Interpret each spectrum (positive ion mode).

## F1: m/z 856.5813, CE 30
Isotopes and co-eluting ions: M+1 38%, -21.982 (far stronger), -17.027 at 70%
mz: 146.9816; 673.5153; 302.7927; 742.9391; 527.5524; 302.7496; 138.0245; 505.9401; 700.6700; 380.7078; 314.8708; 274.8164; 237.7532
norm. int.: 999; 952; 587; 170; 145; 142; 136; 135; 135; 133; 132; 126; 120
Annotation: [M+Na]+ of PC 40:6, C48H84NO8P. This ion alone may not settle the call. Retention 747 s.
Fragment ions: 146.9816 C2H5NaO4P+; 673.5153 C36H75NaO7P+

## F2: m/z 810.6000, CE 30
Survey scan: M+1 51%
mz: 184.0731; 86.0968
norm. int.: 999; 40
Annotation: Likely formula C46H84NO8P ([M+H]+, ion C46H85NO8P+). Class: Glycerophospholipids. Retention 744 s.
Fragment ions: 184.0731 C5H15NO4P+

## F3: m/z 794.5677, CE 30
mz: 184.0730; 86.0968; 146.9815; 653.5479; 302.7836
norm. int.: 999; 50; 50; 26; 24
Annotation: Likely formula C45H80NO8P ([M+H]+, ion C45H81NO8P+). Class: Glycerophospholipids. Retention 746 s.
Fragment ions: 86.0968 C5H12N+; 184.0730 C5H15NO4P+

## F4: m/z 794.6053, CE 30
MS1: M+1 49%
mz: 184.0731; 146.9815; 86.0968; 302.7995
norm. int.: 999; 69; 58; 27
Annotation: Likely formula C46H84NO7P ([M+H]+, ion C46H85NO7P+). Class: Glycerophospholipids. Retention 743 s.
Fragment ions: 86.0968 C5H12N+; 184.0731 C5H15NO4P+

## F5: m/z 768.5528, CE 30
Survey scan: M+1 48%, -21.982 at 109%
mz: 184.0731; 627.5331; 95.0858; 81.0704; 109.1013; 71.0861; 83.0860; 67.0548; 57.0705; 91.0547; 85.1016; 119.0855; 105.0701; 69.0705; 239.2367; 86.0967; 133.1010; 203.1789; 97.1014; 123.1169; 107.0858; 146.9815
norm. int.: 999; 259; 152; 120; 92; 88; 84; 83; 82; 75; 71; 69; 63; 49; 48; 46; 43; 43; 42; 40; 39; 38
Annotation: Ion formula C43H79NO8P+; adduct and structure open. Class: Glycerophospholipids. Retention 747 s.
Fragment ions: 57.0705 C4H9+; 67.0548 C5H7+; 69.0705 C5H9+; 71.0861 C5H11+; 81.0704 C6H9+; 83.0860 C6H11+; 85.1016 C6H13+; 86.0967 C5H12N+; 91.0547 C7H7+; 95.0858 C7H11+; 97.1014 C7H13+; 105.0701 C8H9+; 109.1013 C8H13+; 119.0855 C9H11+; 123.1169 C9H15+; 133.1010 C10H13+; 184.0731 C5H15NO4P+; 203.1789 C15H23+; 239.2367 C16H31O+

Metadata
Instrument: Thermo Q Exactive HF-X Orbitrap
Run type: pooled QC
Method: data-dependent MS2, positive mode
Run details: material: Hep3B Cells; chromatography: Reversed phase; Thermo Accucore C30 (150 x 2.1mm,2.6um)
Study: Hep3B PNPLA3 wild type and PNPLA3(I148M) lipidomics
